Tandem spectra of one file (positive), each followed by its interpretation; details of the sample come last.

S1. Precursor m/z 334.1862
113.0964 [5.5][C7H13O+] 154.1227 [15.3][C9H16NO+] 166.1228 [40.3][C10H16NO+] 167.1261 [5.6] 196.1335 [11.5][C11H18NO2+] 250.1437 [10.6][C14H20NO3+ loss of CH8O4] 262.1439 [20.1][C15H20NO3+ loss of H8O4] 280.1544 [6.4][C15H22NO4+ loss of 3 H2O] 298.1646 [14.9][C15H24NO5+ loss of 2 H2O] 316.1756 [100.0][C15H26NO6+ loss of H2O] 317.1789 [19.5] 334.1863 [78.1][C15H28NO7+ (precursor)]
Assignment: C15H28NO7+; most likely C15H27NO7 as [M+H]+. No structure assigned. It comes off at 1.9 min.

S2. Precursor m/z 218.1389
99.0442 [27.8][C5H7O2+] 123.0807 [7.7][C8H11O+ loss of C2H9NO3] 125.0600 [4.1][C7H9O2+ loss of C3H11NO2] 127.0756 [7.0][C7H11O2+ loss of C3H9NO2] 137.0965 [8.0][C9H13O+ loss of CH7NO3] 141.0914 [5.2][C8H13O2+ loss of C2H7NO2] 155.1069 [13.6][C9H15O2+ loss of CH5NO2] 165.0912 [27.3][C10H13O2+ loss of 2 H2O + NH3] 183.1021 [100.0][C10H15O3+ loss of H2O + NH3] 184.1053 [11.6]
Assignment: C10H20NO4+; most likely C10H16O4 as [M+NH4]+. No structure assigned. It comes off at 1.9 min.
Possible structures for C10H16O4 [M+NH4]+ (probability): 6,9-dioxo-decanoic acid, CC(=O)CCC(=O)CCCCC(=O)O: 0.18; none of these: 0.82

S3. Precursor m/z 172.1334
55.0183 [5.1][C3H3O+] 67.0545 [5.5][C5H7+] 93.0700 [4.3][C7H9+ loss of C2H9NO2] 95.0855 [7.2][C7H11+ loss of C2H7NO2] 109.1013 [8.0][C8H13+ loss of CH5NO2] 111.0805 [5.1][C7H11O+ loss of C2H7NO] 119.0857 [7.6][C9H11+ loss of 2 H2O + NH3] 126.0915 [5.2][C7H12NO+ loss of C2H6O] 130.9667 [5.0] 137.0964 [36.5][C9H13O+ loss of H2O + NH3] 148.9772 [7.0] 154.1228 [100.0][C9H16NO+ loss of H2O] 155.1069 [6.6][C9H15O2+ loss of NH3] 155.1261 [9.8] 156.1020 [21.3][C8H14NO2+ loss of CH4] 172.1333 [56.5][C9H18NO2+ (precursor)]
Assignment: Composition C9H18NO2+; not identified further. It comes off at 1.9 min.
Possible structures for C9H17NO2 [M+H]+ (probability): gabapentin, NCC1(CC(=O)O)CCCCC1: 0.48; none of these: 0.52

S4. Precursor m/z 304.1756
97.0285 [11.1][C5H5O2+] 154.1228 [24.1][C9H16NO+] 166.1229 [31.3][C10H16NO+] 196.1337 [4.1][C11H18NO2+] 232.1334 [6.3][C14H18NO2+ loss of H8O4] 250.1440 [31.6][C14H20NO3+ loss of 3 H2O] 251.1475 [4.9] 268.1545 [16.6][C14H22NO4+ loss of 2 H2O] 286.1651 [100.0][C14H24NO5+ loss of H2O] 287.1685 [16.8] 304.1757 [61.8][C14H26NO6+ (precursor)]
Assignment: C14H26NO6+; most likely C14H25NO6 as [M+H]+. No structure assigned. It comes off at 2.0 min.
Possible structures for C14H25NO6 [M+H]+ (probability): O=C(O)CC1(CNCC2(O)OCC(O)C2O)CCCCC1 (in silico): 0.14; CC(C)CC1CC(=O)N(CC2(O)OCC(O)C(O)C2O)C1: 0.03; none of these: 0.83

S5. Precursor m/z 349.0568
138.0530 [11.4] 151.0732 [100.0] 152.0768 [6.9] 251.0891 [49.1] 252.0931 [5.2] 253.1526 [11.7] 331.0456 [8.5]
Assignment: Not annotated. It comes off at 2.0 min.

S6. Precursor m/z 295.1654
55.0548 [4.9][C4H7+] 83.0493 [1.8][C5H7O+] 86.0965 [3.8][C5H12N+] 95.0604 [1.8][C5H7N2+] 101.0598 [7.8][C5H9O2+] 133.0763 [2.6][C8H9N2+] 177.1026 [1.5][C10H13N2O+] 195.1133 [24.1][C10H15N2O2+] 196.1167 [2.6] 295.1654 [100.0][C15H23N2O4+ (precursor)]
Assignment: Composition C15H23N2O4+; not identified further. It comes off at 2.2 min.

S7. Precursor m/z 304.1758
72.0811 [9.3][C4H10N+] 83.0494 [4.7][C5H7O+] 84.0809 [10.2][C5H10N+] 90.9767 [4.4] 97.0285 [9.6][C5H5O2+] 97.0648 [4.6][C6H9O+] 99.0440 [4.9][C5H7O2+] 101.0598 [6.3][C5H9O2+] 105.0700 [6.8][C8H9+] 109.0648 [4.6][C7H9O+] 111.0441 [4.4][C6H7O2+] 111.1170 [8.8][C8H15+] 123.0806 [6.1][C8H11O+] 125.0600 [12.6][C7H9O2+] 130.0867 [4.4][C6H12NO2+] 137.0601 [6.3][C8H9O2+] 139.0757 [4.7][C8H11O2+] 143.1180 [5.0] 149.0963 [4.8][C10H13O+] 153.0913 [4.9][C9H13O2+] 154.1229 [26.8][C9H16NO+] 166.1229 [34.3][C10H16NO+] 169.0861 [4.3][C9H13O3+] 180.1387 [4.2][C11H18NO+] 196.1333 [4.7][C11H18NO2+] 205.0973 [8.4] 209.1173 [8.2][C12H17O3+ loss of C2H9NO3] 232.1334 [7.5][C14H18NO2+ loss of H8O4] 250.1440 [34.5][C14H20NO3+ loss of 3 H2O] 251.1279 [15.7][C14H19O4+ loss of 2 H2O + NH3] 268.1545 [18.5][C14H22NO4+ loss of 2 H2O] 269.1386 [6.9][C14H21O5+ loss of H2O + NH3] 285.1235 [7.7] 286.1651 [100.0][C14H24NO5+ loss of H2O] 287.1682 [14.1] 304.1775 [64.4][C14H26NO6+ (precursor)]
Assignment: C14H26NO6+; most likely C14H25NO6 as [M+H]+. No structure assigned. It comes off at 2.2 min.
Possible structures for C14H25NO6 [M+H]+ (probability): O=C(O)CC1(CNCC2(O)OCC(O)C2O)CCCCC1 (in silico): 0.14; CC(C)CC1CC(=O)N(CC2(O)OCC(O)C(O)C2O)C1: 0.03; none of these: 0.83

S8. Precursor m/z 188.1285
69.0702 [6.2][C5H9+] 81.0701 [4.3][C6H9+] 83.0857 [5.9][C6H11+] 95.0856 [13.7][C7H11+ loss of C2H7NO3] 96.0445 [5.9][C5H6NO+ loss of C4H12O2] 96.0809 [5.4][C6H10N+ loss of C3H8O3] 97.0650 [4.2][C6H9O+ loss of C3H9NO2] 110.0602 [22.6][C6H8NO+ loss of C3H10O2] 110.0967 [45.7][C7H12N+ loss of C2H6O3] 111.1000 [4.3] 123.0807 [16.4][C8H11O+ loss of CH7NO2] 124.0840 [4.2] 138.0917 [100.0][C8H12NO+ loss of CH6O2] 139.0950 [9.4] 140.1073 [16.4][C8H14NO+ loss of CH4O2] 151.0757 [5.3] 156.1021 [54.2][C8H14NO2+ loss of CH4O] 157.1054 [5.2] 170.1178 [62.3][C9H16NO2+ loss of H2O] 171.1212 [7.2]
Assignment: Composition C9H18NO3+; not identified further. It comes off at 2.3 min.

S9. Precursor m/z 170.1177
55.0547 [19.2][C4H7+] 67.0546 [16.5][C5H7+] 69.0702 [22.6][C5H9+] 71.0495 [36.1][C4H7O+ loss of C5H9NO] 79.0545 [24.6][C6H7+ loss of C3H9NO2] 81.0701 [36.7][C6H9+ loss of C3H7NO2] 83.0857 [19.1][C6H11+ loss of C3H5NO2] 85.0649 [51.4][C5H9O+ loss of C4H7NO] 88.9527 [14.6] 93.0700 [31.2][C7H9+ loss of C2H7NO2] 95.0493 [18.5][C6H7O+ loss of C3H9NO] 95.0856 [100.0][C7H11+ loss of C2H5NO2] 96.0809 [14.1][C6H10N+ loss of C3H6O2] 96.0889 [14.9] 97.0649 [39.2][C6H9O+ loss of C3H7NO] 99.0440 [13.0][C5H7O2+ loss of C4H9N] 105.0701 [12.3][C8H9+ loss of CH7NO2] 107.0857 [52.2][C8H11+ loss of CH5NO2] 109.0650 [30.7][C7H9O+ loss of C2H7NO] 109.1013 [14.3][C8H13+ loss of CH3NO2] 110.0602 [85.9][C6H8NO+ loss of C3H8O] 110.0966 [42.0][C7H12N+ loss of C2H4O2] 111.0442 [19.9][C6H7O2+ loss of C3H9N] 111.0806 [37.7][C7H11O+ loss of C2H5NO] 123.0807 [79.1][C8H11O+ loss of CH5NO] 124.0840 [25.0] 125.0600 [16.0][C7H9O2+ loss of C2H7N] 125.0964 [55.2][C8H13O+ loss of CH3NO] 137.0964 [19.1] 138.0917 [79.5][C8H12NO+ loss of CH4O] 140.1074 [41.1][C8H14NO+ loss of CH2O] 143.1069 [61.5][C8H15O2+ loss of HCN] 151.0755 [16.7] 153.0913 [35.8][C9H13O2+ loss of NH3] 154.1229 [51.9] 170.1178 [80.9][C9H16NO2+ (precursor)]
Assignment: Composition C9H16NO2+; not identified further. It comes off at 2.3 min.

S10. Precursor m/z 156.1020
55.0184 [9.8][C3H3O+] 55.0548 [8.8][C4H7+] 58.0657 [6.0][C3H8N+ loss of C5H6O2] 67.0546 [14.0][C5H7+ loss of C3H7NO2] 69.0703 [46.7][C5H9+ loss of C3H5NO2] 71.0495 [13.8][C4H7O+ loss of C4H7NO] 78.9972 [5.1] 81.0700 [7.6][C6H9+ loss of C2H5NO2] 83.0493 [5.6][C5H7O+ loss of C3H7NO] 83.0857 [7.0][C6H11+ loss of C2H3NO2] 93.0700 [22.1][C7H9+ loss of CH5NO2] 95.0492 [8.4][C6H7O+ loss of C2H7NO] 95.0856 [39.2][C7H11+ loss of CH3NO2] 97.0078 [8.4] 97.0649 [66.3][C6H9O+ loss of C2H5NO] 97.1013 [6.4][C7H13+ loss of CHNO2] 99.0441 [6.7][C5H7O2+ loss of C3H7N] 106.9921 [25.8] 109.1013 [6.2] 110.0602 [17.3][C6H8NO+ loss of C2H6O] 110.0966 [5.9][C7H12N+ loss of CH2O2] 111.0555 [5.8] 111.0806 [96.5][C7H11O+ loss of CH3NO] 111.1172 [5.2] 111.9686 [11.3] 112.0759 [5.6][C6H10NO+ loss of C2H4O] 112.1123 [6.8][C7H14N+ loss of CO2] 121.1014 [7.1] 125.0028 [32.1] 126.0916 [11.5][C7H12NO+ loss of CH2O] 128.1073 [5.1][C7H14NO+ loss of CO] 128.1437 [7.9] 137.0963 [5.4] 138.0916 [16.3][C8H12NO+ loss of H2O] 139.0757 [50.0][C8H11O2+ loss of NH3] 156.1021 [100.0][C8H14NO2+ (precursor)]
Assignment: Composition C8H14NO2+; not identified further. It comes off at 2.3 min.

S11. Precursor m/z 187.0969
79.0544 [9.2][C6H7+] 81.0701 [16.3][C6H9+] 95.0856 [32.7][C7H11+ loss of C2H4O4] 97.0649 [4.1][C6H9O+ loss of C3H6O3] 105.0700 [12.2][C8H9+ loss of CH6O4] 110.0602 [4.1] 110.0966 [17.9] 123.0806 [100.0][C8H11O+ loss of CH2O2 + H2O] 124.0840 [8.6] 138.0917 [42.7] 140.1073 [5.8] 141.0913 [10.7][C8H13O2+ loss of CH2O2] 151.0755 [39.6][C9H11O2+ loss of 2 H2O] 152.0788 [4.4] 156.1020 [17.4] 169.0861 [16.8][C9H13O3+ loss of H2O] 170.1177 [23.6] 187.0968 [7.4][C9H15O4+ (precursor)]
Assignment: C9H15O4+; most likely C9H14O4 as [M+H]+. No structure assigned. It comes off at 2.3 min.

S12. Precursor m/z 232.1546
95.0855 [8.6][C7H11+] 97.0649 [6.4][C6H9O+] 97.1013 [4.8][C7H13+] 99.0442 [5.7][C5H7O2+] 109.0650 [4.7][C7H9O+] 110.0604 [5.0] 110.0966 [8.5] 111.0806 [46.1][C7H11O+] 119.0858 [6.9][C9H11+] 121.0650 [7.1][C8H9O+] 123.0807 [11.8][C8H11O+] 125.0600 [38.4][C7H9O2+] 133.1014 [7.7][C10H13+ loss of CH9NO4] 137.0965 [8.9][C9H13O+ loss of C2H9NO3] 138.0918 [42.3] 139.0757 [100.0][C8H11O2+ loss of C3H11NO2] 140.1074 [7.0] 151.0756 [12.4][C9H11O2+ loss of C2H11NO2] 151.1120 [5.2][C10H15O+ loss of CH7NO3] 153.0913 [4.8][C9H13O2+ loss of C2H9NO2] 154.1228 [4.7][C9H16NO+ loss of C2H6O3] 156.1021 [26.6][C8H14NO2+ loss of C3H8O2] 157.0861 [22.7][C8H13O3+ loss of C3H9NO] 167.0705 [61.2] 169.0862 [8.7][C9H13O3+ loss of C2H9NO] 170.1178 [89.6][C9H16NO2+ loss of C2H6O2] 171.1207 [5.3] 172.1334 [25.3][C9H18NO2+ loss of C2H4O2] 179.1069 [17.0][C11H15O2+ loss of 2 H2O + NH3] 185.0815 [18.0] 188.1285 [23.7][C9H18NO3+ loss of C2H4O] 197.1179 [9.6][C11H17O3+ loss of H2O + NH3] 199.0972 [13.6] 216.1596 [7.0] 217.1078 [8.4] 232.1544 [13.2][C11H22NO4+ (precursor)]
Assignment: Composition C11H22NO4+; not identified further. It comes off at 2.3 min.

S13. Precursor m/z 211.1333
71.0495 [11.4][C4H7O+] 93.0700 [6.1][C7H9+] 95.0492 [45.4][C6H7O+] 99.0441 [100.0][C5H7O2+] 100.0475 [6.0] 109.0650 [22.9][C7H9O+] 133.1015 [6.4][C10H13+ loss of C2H6O3] 135.0807 [13.7][C9H11O+ loss of C3H8O2] 151.1120 [11.8][C10H15O+ loss of C2H4O2] 153.0912 [18.8][C9H13O2+ loss of C3H6O] 169.1225 [27.3][C10H17O2+ loss of C2H2O] 211.1333 [5.3][C12H19O3+ (precursor)]
Assignment: Composition C12H19O3+; not identified further. It comes off at 2.3 min.

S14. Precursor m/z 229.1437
71.0495 [9.7][C4H7O+] 93.0700 [6.4][C7H9+] 95.0492 [66.1][C6H7O+] 95.0856 [4.5][C7H11+] 96.0526 [4.2] 99.0442 [100.0][C5H7O2+] 100.0475 [5.1] 109.0650 [28.5][C7H9O+] 133.1015 [7.5][C10H13+ loss of C2H8O4] 135.0807 [15.1][C9H11O+ loss of C3H10O3] 151.1120 [16.3][C10H15O+ loss of C2H6O3] 153.0912 [28.8][C9H13O2+ loss of C3H8O2] 169.1225 [31.4][C10H17O2+ loss of C2H4O2] 175.1120 [4.1][C12H15O+ loss of 3 H2O] 211.1333 [11.1][C12H19O3+ loss of H2O]
Assignment: C12H21O4+; most likely C12H20O4 as [M+H]+. No structure assigned. It comes off at 2.3 min.

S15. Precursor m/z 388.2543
87.0442 [4.1][C4H7O2+] 89.0598 [100.0][C4H9O2+ (*CCOCCO)] 90.0631 [4.1] 133.0862 [63.2][C6H13O3+ (*CCOCCOCCO)] 134.0895 [4.0] 177.1124 [15.5][C8H17O4+ (*CCOCCOCCOCCO)] 371.2276 [16.5][C16H35O9+ loss of NH3]
Assignment: [M+NH4]+ of C16H34O9: Octaethylene glycol, OCCOCCOCCOCCOCCOCCOCCOCCO. Class: Organooxygen compounds. It comes off at 2.4 min.
Possible structures for C16H34O9 [M+NH4]+ (probability): Octaethylene glycol, OCCOCCOCCOCCOCCOCCOCCOCCO: 0.90; none of these: 0.10

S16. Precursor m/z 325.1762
55.0547 [10.5][C4H7+] 69.0702 [100.0][C5H9+] 84.0809 [21.2][C5H10N+] 101.0598 [7.5][C5H9O2+] 109.1013 [31.8][C8H13+] 111.1170 [14.9][C8H15+] 112.0758 [41.0][C6H10NO+] 127.1120 [37.0][C8H15O+] 130.0865 [53.1][C6H12NO2+] 140.0709 [34.8][C7H10NO2+] 207.1131 [5.3][C11H15N2O2+] 225.1234 [6.3][C11H17N2O3+] 307.1653 [14.7][C16H23N2O4+ loss of H2O] 325.1761 [78.0][C16H25N2O5+ (precursor)]
Assignment: Best ion formula, uncertain: C16H25N2O5+. It comes off at 2.4 min.

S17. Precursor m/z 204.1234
79.0545 [8.1][C6H7+] 81.0701 [20.4][C6H9+] 95.0856 [18.8][C7H11+] 105.0700 [7.4][C8H9+ loss of CH9NO4] 123.0807 [100.0][C8H11O+ loss of CH7NO3] 124.0841 [8.7] 141.0914 [39.3][C8H13O2+ loss of CH5NO2] 151.0756 [30.7][C9H11O2+ loss of 2 H2O + NH3] 169.0862 [36.8][C9H13O3+ loss of H2O + NH3] 170.0894 [4.1] 187.0969 [78.2][C9H15O4+ loss of NH3] 188.1003 [8.7]
Assignment: Composition C9H18NO4+; not identified further. It comes off at 2.5 min.

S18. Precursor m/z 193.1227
58.0656 [5.9] 79.0545 [4.8][C6H7+] 81.0701 [4.0][C6H9+] 89.0599 [6.0] 91.0543 [10.2][C7H7+] 93.0700 [5.5][C7H9+] 105.0700 [15.3][C8H9+ loss of C4H8O2] 107.0857 [20.7][C8H11+ loss of C4H6O2] 107.9600 [5.0] 119.0856 [7.7][C9H11+ loss of C3H6O2] 121.0650 [4.3][C8H9O+ loss of C4H8O] 121.1014 [6.5][C9H13+ loss of C3H4O2] 131.0857 [8.2][C10H11+ loss of C2H6O2] 133.1015 [100.0][C10H13+ loss of C2H4O2] 134.1049 [10.6] 135.0444 [18.9][C8H7O2+ loss of C4H10] 135.0809 [9.8][C9H11O+ loss of C3H6O] 135.1171 [4.2][C10H15+ loss of C2H2O2] 147.1171 [46.2][C11H15+ loss of CH2O2] 148.1205 [6.7] 151.1122 [6.9][C10H15O+ loss of C2H2O] 165.1275 [9.0][C11H17O+ loss of CO] 175.1120 [16.1][C12H15O+ loss of H2O] 193.1228 [26.6][C12H17O2+ (precursor)]
Assignment: Composition C12H17O2+; not identified further. It comes off at 2.6 min.

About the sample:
Species: Homo sapiens
Instrument: Q Exactive
Study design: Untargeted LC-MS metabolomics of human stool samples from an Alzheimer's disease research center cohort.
Material: stool
Study: U19 Stanford ADRC Samples
Tags: metabolomics, stool samples
MassIVE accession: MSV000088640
